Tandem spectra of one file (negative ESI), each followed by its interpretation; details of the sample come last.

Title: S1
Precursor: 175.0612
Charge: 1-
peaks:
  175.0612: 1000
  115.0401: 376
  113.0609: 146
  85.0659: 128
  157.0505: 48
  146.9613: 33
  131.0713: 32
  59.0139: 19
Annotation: C7H12O5, seen as [M-H]-. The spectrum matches 2-Isopropylmalic acid, O=C(O)C(O)(CC(=O)O)C(C)C (MSI level 2). Belongs to Fatty Acyls.
Peak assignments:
  m/z 59.0139 C2H3O2- acetate or sugar cross-ring ion
  m/z 85.0659 C5H9O- (loss of C2H2O4)
  m/z 113.0609 C6H9O2- (loss of CH2O3)
  m/z 115.0401 C5H7O3- from *C(O)(C(=O)O)C(C)C
  m/z 131.0713 C6H11O3- (loss of CO2)
  m/z 157.0505 C7H9O4- (loss of H2O)
  m/z 175.0612 C7H11O5- (precursor)

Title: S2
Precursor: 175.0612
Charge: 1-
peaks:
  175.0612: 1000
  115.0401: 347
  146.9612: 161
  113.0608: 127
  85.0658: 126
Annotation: The ion is C7H11O5-. Confidence 1.00.
Peak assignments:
  m/z 85.0658 C5H9O- (loss of C2H2O4)
  m/z 113.0608 C6H9O2- (loss of CH2O3)
  m/z 115.0401 C5H7O3- (loss of C2H4O2)
  m/z 175.0612 C7H11O5- (precursor)

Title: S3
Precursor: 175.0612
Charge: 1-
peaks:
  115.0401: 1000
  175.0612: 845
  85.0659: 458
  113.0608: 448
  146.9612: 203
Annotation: The ion is C7H11O5-. Class: Fatty Acyls. Confidence 1.00.
Peak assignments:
  m/z 85.0659 C5H9O- (loss of C2H2O4)
  m/z 113.0608 C6H9O2- (loss of CH2O3)
  m/z 115.0401 C5H7O3- (loss of C2H4O2)
  m/z 175.0612 C7H11O5- (precursor)

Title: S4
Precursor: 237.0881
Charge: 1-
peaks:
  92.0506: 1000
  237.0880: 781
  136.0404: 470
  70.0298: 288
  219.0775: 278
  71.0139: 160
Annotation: C11H13N2O4-; most likely C11H14N2O4 as [M-H]-. No structure assigned. Confidence 0.96.
Peak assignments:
  m/z 70.0298 C3H4NO-
  m/z 71.0139 C3H3O2-
  m/z 92.0506 C6H6N-
  m/z 136.0404 C7H6NO2-
  m/z 219.0775 C11H11N2O3- (loss of H2O)
  m/z 237.0880 C11H13N2O4- (precursor)

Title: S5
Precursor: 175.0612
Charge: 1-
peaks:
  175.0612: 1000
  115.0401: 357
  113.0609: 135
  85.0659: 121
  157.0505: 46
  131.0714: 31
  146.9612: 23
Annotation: Neutral formula C7H12O5 ([M-H]-); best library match 2-Isopropylmalic acid, SMILES CC(C)C(O)(CC(=O)O)C(=O)O. Compound class: Fatty Acyls.
Peak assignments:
  m/z 85.0659 C5H9O- (loss of C2H2O4)
  m/z 113.0609 C6H9O2- (loss of CH2O3)
  m/z 115.0401 C5H7O3- from *C(O)(C(=O)O)C(C)C
  m/z 131.0714 C6H11O3- (loss of CO2)
  m/z 157.0505 C7H9O4- (loss of H2O)
  m/z 175.0612 C7H11O5- (precursor)

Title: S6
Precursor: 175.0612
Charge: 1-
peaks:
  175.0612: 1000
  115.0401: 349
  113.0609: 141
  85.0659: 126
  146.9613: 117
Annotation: The ion is C7H11O5-. Confidence 1.00.
Peak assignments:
  m/z 85.0659 C5H9O- (loss of C2H2O4)
  m/z 113.0609 C6H9O2- (loss of CH2O3)
  m/z 115.0401 C5H7O3- (loss of C2H4O2)
  m/z 175.0612 C7H11O5- (precursor)

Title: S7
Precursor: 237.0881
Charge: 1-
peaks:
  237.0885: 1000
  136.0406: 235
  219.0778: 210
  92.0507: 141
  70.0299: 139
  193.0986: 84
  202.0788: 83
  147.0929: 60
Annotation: C11H13N2O4-; most likely C11H14N2O4 as [M-H]-. No structure assigned. Confidence 0.98.
Peak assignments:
  m/z 70.0299 C3H4NO-
  m/z 92.0507 C6H6N-
  m/z 136.0406 C7H6NO2-
  m/z 147.0929 C9H11N2- (loss of C2H2O4)
  m/z 193.0986 C10H13N2O2- (loss of CO2)
  m/z 219.0778 C11H11N2O3- (loss of H2O)
  m/z 237.0885 C11H13N2O4- (precursor)

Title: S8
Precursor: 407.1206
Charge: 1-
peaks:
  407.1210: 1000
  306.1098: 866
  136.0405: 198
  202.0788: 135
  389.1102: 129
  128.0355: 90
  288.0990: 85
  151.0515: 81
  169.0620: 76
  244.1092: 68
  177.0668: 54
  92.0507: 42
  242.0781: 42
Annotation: C17H19N4O8-; most likely C17H20N4O8 as [M-H]-. No structure assigned. Class: Carboxylic acids and derivatives. Confidence 0.89.
Peak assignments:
  m/z 92.0507 C6H6N-
  m/z 128.0355 C5H6NO3-
  m/z 136.0405 C7H6NO2-
  m/z 151.0515 C7H7N2O2-
  m/z 169.0620 C7H9N2O3-
  m/z 177.0668 C9H9N2O2-
  m/z 242.0781 C9H12N3O5-
  m/z 244.1092 C13H14N3O2-
  m/z 288.0990 C14H14N3O4-
  m/z 306.1098 C14H16N3O5-
  m/z 389.1102 C17H17N4O7- (loss of H2O)
  m/z 407.1210 C17H19N4O8- (precursor)
Ranked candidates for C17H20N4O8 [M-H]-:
  CC(=NNc1ccccc1C(=O)NC(CCC(=O)O)C(=O)O)C(=O)NCC(=O)O (in silico): 11%
  other: 89%

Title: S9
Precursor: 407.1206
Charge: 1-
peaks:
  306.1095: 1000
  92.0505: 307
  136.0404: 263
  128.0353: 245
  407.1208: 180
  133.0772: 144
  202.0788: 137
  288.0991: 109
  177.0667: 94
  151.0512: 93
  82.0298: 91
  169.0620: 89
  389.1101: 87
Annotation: C17H19N4O8-; most likely C17H20N4O8 as [M-H]-. No structure assigned. Class: Carboxylic acids and derivatives. Confidence 0.89.
Peak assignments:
  m/z 82.0298 C4H4NO-
  m/z 92.0505 C6H6N-
  m/z 128.0353 C5H6NO3-
  m/z 133.0772 C8H9N2-
  m/z 136.0404 C7H6NO2-
  m/z 151.0512 C7H7N2O2-
  m/z 169.0620 C7H9N2O3-
  m/z 177.0667 C9H9N2O2-
  m/z 288.0991 C14H14N3O4-
  m/z 306.1095 C14H16N3O5-
  m/z 389.1101 C17H17N4O7- (loss of H2O)
  m/z 407.1208 C17H19N4O8- (precursor)
Ranked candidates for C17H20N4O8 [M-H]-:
  CC(=NNc1ccccc1C(=O)NC(CCC(=O)O)C(=O)O)C(=O)NCC(=O)O (in silico): 11%
  other: 89%

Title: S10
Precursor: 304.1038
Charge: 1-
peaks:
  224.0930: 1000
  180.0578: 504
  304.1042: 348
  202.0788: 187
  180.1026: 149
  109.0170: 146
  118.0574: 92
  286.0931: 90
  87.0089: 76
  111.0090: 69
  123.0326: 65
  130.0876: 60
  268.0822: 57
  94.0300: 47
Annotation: C12H18NO8-; most likely C12H19NO8 as [M-H]-. No structure assigned. Class: Carboxylic acids and derivatives. Confidence 0.98.
Peak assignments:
  m/z 87.0089 C3H3O3-
  m/z 94.0300 C5H4NO-
  m/z 109.0170 C5H3NO2-•
  m/z 111.0090 C5H3O3-
  m/z 130.0876 C6H12NO2-
  m/z 180.1026 C10H14NO2-
  m/z 224.0930 C11H14NO4- (loss of CH4O4)
  m/z 268.0822 C12H14NO6- (loss of 2 H2O)
  m/z 286.0931 C12H16NO7- (loss of H2O)
  m/z 304.1042 C12H18NO8- (precursor)
Ranked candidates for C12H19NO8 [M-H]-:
  CC(C)CC(NC(=O)C(O)(CC(=O)O)CC(=O)O)C(=O)O (in silico): 7%
  CCC(C)C(NC(=O)C(O)(CC(=O)O)CC(=O)O)C(=O)O (in silico): 5%
  CCC(C)C(NC(=O)CC(O)(CC(=O)O)C(=O)O)C(=O)O (in silico): 4%
  other: 84%

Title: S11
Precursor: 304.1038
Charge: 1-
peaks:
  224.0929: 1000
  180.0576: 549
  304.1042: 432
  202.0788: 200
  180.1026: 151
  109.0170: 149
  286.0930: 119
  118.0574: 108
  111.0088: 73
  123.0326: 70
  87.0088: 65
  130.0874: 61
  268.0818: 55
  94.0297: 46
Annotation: C12H18NO8-; most likely C12H19NO8 as [M-H]-. No structure assigned. Class: Carboxylic acids and derivatives. Confidence 0.98.
Peak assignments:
  m/z 87.0088 C3H3O3-
  m/z 94.0297 C5H4NO-
  m/z 109.0170 C5H3NO2-•
  m/z 111.0088 C5H3O3-
  m/z 130.0874 C6H12NO2-
  m/z 180.1026 C10H14NO2-
  m/z 224.0929 C11H14NO4- (loss of CH4O4)
  m/z 268.0818 C12H14NO6- (loss of 2 H2O)
  m/z 286.0930 C12H16NO7- (loss of H2O)
  m/z 304.1042 C12H18NO8- (precursor)
Ranked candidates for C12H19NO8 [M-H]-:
  CC(C)CC(NC(=O)C(O)(CC(=O)O)CC(=O)O)C(=O)O (in silico): 7%
  CCC(C)C(NC(=O)C(O)(CC(=O)O)CC(=O)O)C(=O)O (in silico): 5%
  CCC(C)C(NC(=O)CC(O)(CC(=O)O)C(=O)O)C(=O)O (in silico): 4%
  other: 84%

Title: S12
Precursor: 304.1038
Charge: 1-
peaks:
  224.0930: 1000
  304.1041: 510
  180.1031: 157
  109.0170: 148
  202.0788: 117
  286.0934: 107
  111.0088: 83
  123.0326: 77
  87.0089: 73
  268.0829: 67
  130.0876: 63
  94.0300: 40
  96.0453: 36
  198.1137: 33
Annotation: C12H18NO8-; most likely C12H19NO8 as [M-H]-. No structure assigned. Confidence 0.99.
Peak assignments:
  m/z 87.0089 C3H3O3-
  m/z 109.0170 C5H3NO2-•
  m/z 111.0088 C5H3O3-
  m/z 130.0876 C6H12NO2-
  m/z 180.1031 C10H14NO2-
  m/z 224.0930 C11H14NO4- (loss of CH4O4)
  m/z 268.0829 C12H14NO6- (loss of 2 H2O)
  m/z 286.0934 C12H16NO7- (loss of H2O)
  m/z 304.1041 C12H18NO8- (precursor)
Ranked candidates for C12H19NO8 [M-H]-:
  CC(C)CC(NC(=O)C(O)(CC(=O)O)CC(=O)O)C(=O)O (in silico): 7%
  CCC(C)C(NC(=O)C(O)(CC(=O)O)CC(=O)O)C(=O)O (in silico): 5%
  CCC(C)C(NC(=O)CC(O)(CC(=O)O)C(=O)O)C(=O)O (in silico): 4%
  other: 84%

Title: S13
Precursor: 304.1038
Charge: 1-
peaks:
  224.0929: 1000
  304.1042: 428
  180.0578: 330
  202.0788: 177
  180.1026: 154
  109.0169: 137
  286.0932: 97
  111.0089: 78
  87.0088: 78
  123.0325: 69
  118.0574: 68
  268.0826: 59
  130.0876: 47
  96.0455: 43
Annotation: C12H18NO8-; most likely C12H19NO8 as [M-H]-. No structure assigned. Confidence 0.99.
Peak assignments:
  m/z 87.0088 C3H3O3-
  m/z 96.0455 C5H6NO-
  m/z 109.0169 C5H3NO2-•
  m/z 111.0089 C5H3O3-
  m/z 130.0876 C6H12NO2-
  m/z 180.1026 C10H14NO2-
  m/z 224.0929 C11H14NO4- (loss of CH4O4)
  m/z 268.0826 C12H14NO6- (loss of 2 H2O)
  m/z 286.0932 C12H16NO7- (loss of H2O)
  m/z 304.1042 C12H18NO8- (precursor)
Ranked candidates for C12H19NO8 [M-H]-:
  CC(C)CC(NC(=O)C(O)(CC(=O)O)CC(=O)O)C(=O)O (in silico): 7%
  CCC(C)C(NC(=O)C(O)(CC(=O)O)CC(=O)O)C(=O)O (in silico): 5%
  CCC(C)C(NC(=O)CC(O)(CC(=O)O)C(=O)O)C(=O)O (in silico): 4%
  other: 84%

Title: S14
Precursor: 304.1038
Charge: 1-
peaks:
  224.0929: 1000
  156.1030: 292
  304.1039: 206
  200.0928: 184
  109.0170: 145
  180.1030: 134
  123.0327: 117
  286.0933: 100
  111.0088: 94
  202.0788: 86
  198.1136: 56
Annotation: C12H18NO8-; most likely C12H19NO8 as [M-H]-. No structure assigned. Class: Carboxylic acids and derivatives. Confidence 0.98.
Peak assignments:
  m/z 109.0170 C5H3NO2-•
  m/z 111.0088 C5H3O3-
  m/z 123.0327 C6H5NO2-•
  m/z 156.1030 C8H14NO2-
  m/z 180.1030 C10H14NO2-
  m/z 198.1136 C10H16NO3-
  m/z 200.0928 C9H14NO4-
  m/z 224.0929 C11H14NO4- (loss of CH4O4)
  m/z 286.0933 C12H16NO7- (loss of H2O)
  m/z 304.1039 C12H18NO8- (precursor)
Ranked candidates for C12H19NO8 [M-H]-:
  CC(C)CC(NC(=O)C(O)(CC(=O)O)CC(=O)O)C(=O)O (in silico): 7%
  CCC(C)C(NC(=O)C(O)(CC(=O)O)CC(=O)O)C(=O)O (in silico): 5%
  CCC(C)C(NC(=O)CC(O)(CC(=O)O)C(=O)O)C(=O)O (in silico): 4%
  other: 84%

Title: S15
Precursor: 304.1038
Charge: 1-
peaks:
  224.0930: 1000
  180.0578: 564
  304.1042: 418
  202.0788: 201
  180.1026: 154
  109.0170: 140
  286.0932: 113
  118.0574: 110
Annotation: C12H18NO8-; most likely C12H19NO8 as [M-H]-. No structure assigned. Confidence 0.98.
Peak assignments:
  m/z 109.0170 C5H3NO2-•
  m/z 180.1026 C10H14NO2-
  m/z 224.0930 C11H14NO4- (loss of CH4O4)
  m/z 286.0932 C12H16NO7- (loss of H2O)
  m/z 304.1042 C12H18NO8- (precursor)
Ranked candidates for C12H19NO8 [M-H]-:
  O=C(O)CCCCCNC(=O)CC(O)(CC(=O)O)C(=O)O: 8%
  3-(5-carboxypentylcarbamoyl)-3-hydroxypentanedioic acid, O=C(O)CCCCCNC(=O)C(O)(CC(=O)O)CC(=O)O: 8%
  CC(C)CC(NC(=O)C(O)(CC(=O)O)CC(=O)O)C(=O)O (in silico): 7%
  CCC(C)C(NC(=O)C(O)(CC(=O)O)CC(=O)O)C(=O)O (in silico): 3%
  other: 74%

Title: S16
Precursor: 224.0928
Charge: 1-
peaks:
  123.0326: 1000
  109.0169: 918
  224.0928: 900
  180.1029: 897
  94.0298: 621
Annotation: The ion is C11H14NO4-. Confidence 1.00.
Peak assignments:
  m/z 94.0298 C5H4NO-
  m/z 109.0169 C5H3NO2-•
  m/z 123.0326 C6H5NO2-•
  m/z 180.1029 C10H14NO2- (loss of CO2)
  m/z 224.0928 C11H14NO4- (precursor)

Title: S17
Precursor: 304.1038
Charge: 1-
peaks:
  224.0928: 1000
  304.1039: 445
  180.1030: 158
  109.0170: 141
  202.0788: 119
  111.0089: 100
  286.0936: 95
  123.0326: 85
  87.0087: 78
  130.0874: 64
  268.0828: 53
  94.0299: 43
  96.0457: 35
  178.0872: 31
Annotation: C12H18NO8-; most likely C12H19NO8 as [M-H]-. No structure assigned. Class: Carboxylic acids and derivatives. Confidence 1.00.
Peak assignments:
  m/z 87.0087 C3H3O3-
  m/z 94.0299 C5H4NO-
  m/z 109.0170 C5H3NO2-•
  m/z 111.0089 C5H3O3-
  m/z 130.0874 C6H12NO2-
  m/z 180.1030 C10H14NO2-
  m/z 224.0928 C11H14NO4- (loss of CH4O4)
  m/z 268.0828 C12H14NO6- (loss of 2 H2O)
  m/z 286.0936 C12H16NO7- (loss of H2O)
  m/z 304.1039 C12H18NO8- (precursor)
Ranked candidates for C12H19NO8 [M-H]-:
  CC(C)CC(NC(=O)C(O)(CC(=O)O)CC(=O)O)C(=O)O (in silico): 7%
  CCC(C)C(NC(=O)C(O)(CC(=O)O)CC(=O)O)C(=O)O (in silico): 5%
  CCC(C)C(NC(=O)CC(O)(CC(=O)O)C(=O)O)C(=O)O (in silico): 4%
  other: 84%

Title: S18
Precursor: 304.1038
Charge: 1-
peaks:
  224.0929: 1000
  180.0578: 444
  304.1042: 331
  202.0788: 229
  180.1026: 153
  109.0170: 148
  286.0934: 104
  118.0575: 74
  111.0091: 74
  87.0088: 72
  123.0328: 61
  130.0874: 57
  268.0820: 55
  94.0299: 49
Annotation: C12H18NO8-; most likely C12H19NO8 as [M-H]-. No structure assigned. Class: Carboxylic acids and derivatives. Confidence 0.99.
Peak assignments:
  m/z 87.0088 C3H3O3-
  m/z 94.0299 C5H4NO-
  m/z 109.0170 C5H3NO2-•
  m/z 111.0091 C5H3O3-
  m/z 130.0874 C6H12NO2-
  m/z 180.1026 C10H14NO2-
  m/z 224.0929 C11H14NO4- (loss of CH4O4)
  m/z 268.0820 C12H14NO6- (loss of 2 H2O)
  m/z 286.0934 C12H16NO7- (loss of H2O)
  m/z 304.1042 C12H18NO8- (precursor)
Ranked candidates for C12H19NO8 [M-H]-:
  CC(C)CC(NC(=O)C(O)(CC(=O)O)CC(=O)O)C(=O)O (in silico): 7%
  CCC(C)C(NC(=O)C(O)(CC(=O)O)CC(=O)O)C(=O)O (in silico): 5%
  CCC(C)C(NC(=O)CC(O)(CC(=O)O)C(=O)O)C(=O)O (in silico): 4%
  other: 84%

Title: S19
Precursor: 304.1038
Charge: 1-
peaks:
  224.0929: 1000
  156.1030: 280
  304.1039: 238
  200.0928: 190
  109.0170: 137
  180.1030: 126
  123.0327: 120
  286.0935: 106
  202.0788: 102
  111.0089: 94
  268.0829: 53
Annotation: C12H18NO8-; most likely C12H19NO8 as [M-H]-. No structure assigned. Class: Carboxylic acids and derivatives. Confidence 0.98.
Peak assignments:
  m/z 109.0170 C5H3NO2-•
  m/z 111.0089 C5H3O3-
  m/z 123.0327 C6H5NO2-•
  m/z 156.1030 C8H14NO2-
  m/z 180.1030 C10H14NO2-
  m/z 200.0928 C9H14NO4-
  m/z 224.0929 C11H14NO4- (loss of CH4O4)
  m/z 268.0829 C12H14NO6- (loss of 2 H2O)
  m/z 286.0935 C12H16NO7- (loss of H2O)
  m/z 304.1039 C12H18NO8- (precursor)
Ranked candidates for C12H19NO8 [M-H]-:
  CC(C)CC(NC(=O)C(O)(CC(=O)O)CC(=O)O)C(=O)O (in silico): 7%
  CCC(C)C(NC(=O)C(O)(CC(=O)O)CC(=O)O)C(=O)O (in silico): 5%
  CCC(C)C(NC(=O)CC(O)(CC(=O)O)C(=O)O)C(=O)O (in silico): 4%
  other: 84%

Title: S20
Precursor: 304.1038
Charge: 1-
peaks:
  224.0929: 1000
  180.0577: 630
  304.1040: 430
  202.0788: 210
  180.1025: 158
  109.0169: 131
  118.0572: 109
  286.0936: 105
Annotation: C12H18NO8-; most likely C12H19NO8 as [M-H]-. No structure assigned. Confidence 0.98.
Peak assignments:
  m/z 109.0169 C5H3NO2-•
  m/z 180.1025 C10H14NO2-
  m/z 224.0929 C11H14NO4- (loss of CH4O4)
  m/z 286.0936 C12H16NO7- (loss of H2O)
  m/z 304.1040 C12H18NO8- (precursor)
Ranked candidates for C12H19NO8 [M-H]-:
  O=C(O)CCCCCNC(=O)CC(O)(CC(=O)O)C(=O)O: 8%
  3-(5-carboxypentylcarbamoyl)-3-hydroxypentanedioic acid, O=C(O)CCCCCNC(=O)C(O)(CC(=O)O)CC(=O)O: 8%
  CC(C)CC(NC(=O)C(O)(CC(=O)O)CC(=O)O)C(=O)O (in silico): 7%
  CCC(C)C(NC(=O)C(O)(CC(=O)O)CC(=O)O)C(=O)O (in silico): 3%
  other: 74%

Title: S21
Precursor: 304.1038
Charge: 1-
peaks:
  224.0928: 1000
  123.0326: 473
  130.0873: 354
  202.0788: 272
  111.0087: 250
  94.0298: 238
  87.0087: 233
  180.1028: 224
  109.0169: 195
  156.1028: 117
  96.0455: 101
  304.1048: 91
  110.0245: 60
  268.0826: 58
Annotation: C12H18NO8-; most likely C12H19NO8 as [M-H]-. No structure assigned. Confidence 0.99.
Peak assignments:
  m/z 87.0087 C3H3O3-
  m/z 94.0298 C5H4NO-
  m/z 96.0455 C5H6NO-
  m/z 109.0169 C5H3NO2-•
  m/z 110.0245 C5H4NO2-
  m/z 111.0087 C5H3O3-
  m/z 123.0326 C6H5NO2-•
  m/z 130.0873 C6H12NO2-
  m/z 156.1028 C8H14NO2-
  m/z 180.1028 C10H14NO2-
  m/z 224.0928 C11H14NO4- (loss of CH4O4)
  m/z 268.0826 C12H14NO6- (loss of 2 H2O)
  m/z 304.1048 C12H18NO8- (precursor)
Ranked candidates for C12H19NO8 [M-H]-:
  CC(C)CC(NC(=O)C(O)(CC(=O)O)CC(=O)O)C(=O)O (in silico): 7%
  CCC(C)C(NC(=O)C(O)(CC(=O)O)CC(=O)O)C(=O)O (in silico): 5%
  CCC(C)C(NC(=O)CC(O)(CC(=O)O)C(=O)O)C(=O)O (in silico): 4%
  other: 84%

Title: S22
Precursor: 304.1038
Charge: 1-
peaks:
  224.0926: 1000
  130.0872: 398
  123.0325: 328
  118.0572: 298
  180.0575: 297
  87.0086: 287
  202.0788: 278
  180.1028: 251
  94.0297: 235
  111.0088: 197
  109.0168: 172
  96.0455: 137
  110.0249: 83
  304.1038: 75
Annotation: C12H18NO8-; most likely C12H19NO8 as [M-H]-. No structure assigned. Class: Carboxylic acids and derivatives. Confidence 0.98.
Peak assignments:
  m/z 87.0086 C3H3O3-
  m/z 94.0297 C5H4NO-
  m/z 96.0455 C5H6NO-
  m/z 109.0168 C5H3NO2-•
  m/z 110.0249 C5H4NO2-
  m/z 111.0088 C5H3O3-
  m/z 123.0325 C6H5NO2-•
  m/z 130.0872 C6H12NO2-
  m/z 180.1028 C10H14NO2-
  m/z 224.0926 C11H14NO4- (loss of CH4O4)
  m/z 304.1038 C12H18NO8- (precursor)
Ranked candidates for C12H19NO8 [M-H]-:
  CC(C)CC(NC(=O)C(O)(CC(=O)O)CC(=O)O)C(=O)O (in silico): 7%
  CCC(C)C(NC(=O)C(O)(CC(=O)O)CC(=O)O)C(=O)O (in silico): 5%
  CCC(C)C(NC(=O)CC(O)(CC(=O)O)C(=O)O)C(=O)O (in silico): 4%
  other: 84%

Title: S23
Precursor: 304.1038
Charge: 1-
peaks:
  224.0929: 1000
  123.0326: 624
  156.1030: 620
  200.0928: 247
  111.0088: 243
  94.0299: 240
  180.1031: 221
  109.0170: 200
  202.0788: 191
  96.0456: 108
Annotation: C12H18NO8-; most likely C12H19NO8 as [M-H]-. No structure assigned. Class: Carboxylic acids and derivatives. Confidence 0.97.
Peak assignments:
  m/z 94.0299 C5H4NO-
  m/z 96.0456 C5H6NO-
  m/z 109.0170 C5H3NO2-•
  m/z 111.0088 C5H3O3-
  m/z 123.0326 C6H5NO2-•
  m/z 156.1030 C8H14NO2-
  m/z 180.1031 C10H14NO2-
  m/z 200.0928 C9H14NO4-
  m/z 224.0929 C11H14NO4- (loss of CH4O4)
Ranked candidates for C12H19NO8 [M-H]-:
  CC(C)CC(NC(=O)C(O)(CC(=O)O)CC(=O)O)C(=O)O (in silico): 7%
  CCC(C)C(NC(=O)C(O)(CC(=O)O)CC(=O)O)C(=O)O (in silico): 5%
  CCC(C)C(NC(=O)CC(O)(CC(=O)O)C(=O)O)C(=O)O (in silico): 4%
  other: 84%

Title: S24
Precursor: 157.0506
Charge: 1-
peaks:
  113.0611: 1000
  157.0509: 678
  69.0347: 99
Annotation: C7H9O4-; most likely C7H10O4 as [M-H]-. No structure assigned. Confidence 0.99.
Peak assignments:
  m/z 69.0347 C4H5O- (loss of C3H4O3)
  m/z 113.0611 C6H9O2- (loss of CO2)
  m/z 157.0509 C7H9O4- (precursor)
Ranked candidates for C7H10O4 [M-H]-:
  4,5-dimethyl-2-oxooxolane-3-carboxylic acid, CC1OC(=O)C(C(=O)O)C1C: 10%
  2,3-dimethyl-5-oxooxolane-3-carboxylic acid, CC1OC(=O)CC1(C)C(=O)O: 5%
  2,4-dimethyl-5-oxotetrahydrofuran-3-carboxylic acid, CC1OC(=O)C(C)C1C(=O)O: 5%
  3,5-dimethyl-2-oxooxolane-3-carboxylic acid, CC1CC(C)(C(=O)O)C(=O)O1: 3%
  other: 77%

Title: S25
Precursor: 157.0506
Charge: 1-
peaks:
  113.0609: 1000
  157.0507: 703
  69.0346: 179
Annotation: C7H9O4-; most likely C7H10O4 as [M-H]-. No structure assigned. Confidence 0.99.
Peak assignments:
  m/z 69.0346 C4H5O- (loss of C3H4O3)
  m/z 113.0609 C6H9O2- (loss of CO2)
  m/z 157.0507 C7H9O4- (precursor)
Ranked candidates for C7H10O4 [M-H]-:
  4,5-dimethyl-2-oxooxolane-3-carboxylic acid, CC1OC(=O)C(C(=O)O)C1C: 10%
  2,3-dimethyl-5-oxooxolane-3-carboxylic acid, CC1OC(=O)CC1(C)C(=O)O: 5%
  2,4-dimethyl-5-oxotetrahydrofuran-3-carboxylic acid, CC1OC(=O)C(C)C1C(=O)O: 5%
  3,5-dimethyl-2-oxooxolane-3-carboxylic acid, CC1CC(C)(C(=O)O)C(=O)O1: 3%
  other: 77%

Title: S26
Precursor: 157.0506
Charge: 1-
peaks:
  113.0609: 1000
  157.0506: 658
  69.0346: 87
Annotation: C7H9O4-; most likely C7H10O4 as [M-H]-. No structure assigned. Confidence 0.99.
Peak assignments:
  m/z 69.0346 C4H5O- (loss of C3H4O3)
  m/z 113.0609 C6H9O2- (loss of CO2)
  m/z 157.0506 C7H9O4- (precursor)
Ranked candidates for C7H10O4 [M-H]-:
  4,5-dimethyl-2-oxooxolane-3-carboxylic acid, CC1OC(=O)C(C(=O)O)C1C: 10%
  2,3-dimethyl-5-oxooxolane-3-carboxylic acid, CC1OC(=O)CC1(C)C(=O)O: 5%
  2,4-dimethyl-5-oxotetrahydrofuran-3-carboxylic acid, CC1OC(=O)C(C)C1C(=O)O: 5%
  3,5-dimethyl-2-oxooxolane-3-carboxylic acid, CC1CC(C)(C(=O)O)C(=O)O1: 3%
  other: 77%

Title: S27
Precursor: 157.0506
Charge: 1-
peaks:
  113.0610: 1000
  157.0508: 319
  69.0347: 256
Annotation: C7H9O4-; most likely C7H10O4 as [M-H]-. No structure assigned. Confidence 0.99.
Peak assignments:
  m/z 69.0347 C4H5O- (loss of C3H4O3)
  m/z 113.0610 C6H9O2- (loss of CO2)
  m/z 157.0508 C7H9O4- (precursor)
Ranked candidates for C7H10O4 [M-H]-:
  4,5-dimethyl-2-oxooxolane-3-carboxylic acid, CC1OC(=O)C(C(=O)O)C1C: 10%
  2,3-dimethyl-5-oxooxolane-3-carboxylic acid, CC1OC(=O)CC1(C)C(=O)O: 5%
  2,4-dimethyl-5-oxotetrahydrofuran-3-carboxylic acid, CC1OC(=O)C(C)C1C(=O)O: 5%
  3,5-dimethyl-2-oxooxolane-3-carboxylic acid, CC1CC(C)(C(=O)O)C(=O)O1: 3%
  other: 77%

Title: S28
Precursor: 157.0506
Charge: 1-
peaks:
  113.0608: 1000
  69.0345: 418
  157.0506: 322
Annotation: C7H9O4-; most likely C7H10O4 as [M-H]-. No structure assigned. Confidence 0.99.
Peak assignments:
  m/z 69.0345 C4H5O- (loss of C3H4O3)
  m/z 113.0608 C6H9O2- (loss of CO2)
  m/z 157.0506 C7H9O4- (precursor)
Ranked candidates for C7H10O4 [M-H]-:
  4,5-dimethyl-2-oxooxolane-3-carboxylic acid, CC1OC(=O)C(C(=O)O)C1C: 10%
  2,3-dimethyl-5-oxooxolane-3-carboxylic acid, CC1OC(=O)CC1(C)C(=O)O: 5%
  2,4-dimethyl-5-oxotetrahydrofuran-3-carboxylic acid, CC1OC(=O)C(C)C1C(=O)O: 5%
  3,5-dimethyl-2-oxooxolane-3-carboxylic acid, CC1CC(C)(C(=O)O)C(=O)O1: 3%
  other: 77%

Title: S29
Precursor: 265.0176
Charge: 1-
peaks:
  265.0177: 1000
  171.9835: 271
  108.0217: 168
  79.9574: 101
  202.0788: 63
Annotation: C12H9O5S-; most likely C12H10O5S as [M-H]-. No structure assigned. Class: Benzene and substituted derivatives. Confidence 1.00.
Peak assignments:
  m/z 108.0217 C6H4O2-•
  m/z 171.9835 C6H4O4S-•
  m/z 265.0177 C12H9O5S- (precursor)
Ranked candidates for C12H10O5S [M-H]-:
  4-(4-hydroxyphenoxy)benzenesulfonic acid, O=S(=O)(O)c1ccc(Oc2ccc(O)cc2)cc1: 48%
  4-(2-hydroxyphenoxy)benzenesulfonic acid, O=S(=O)(O)c1ccc(Oc2ccccc2O)cc1: 4%
  other: 48%

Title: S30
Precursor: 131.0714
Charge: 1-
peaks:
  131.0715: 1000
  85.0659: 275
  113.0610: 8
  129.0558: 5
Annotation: The ion is C6H11O3-. Confidence 1.00.
Peak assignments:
  m/z 85.0659 C5H9O- (loss of CH2O2)
  m/z 131.0715 C6H11O3- (precursor)
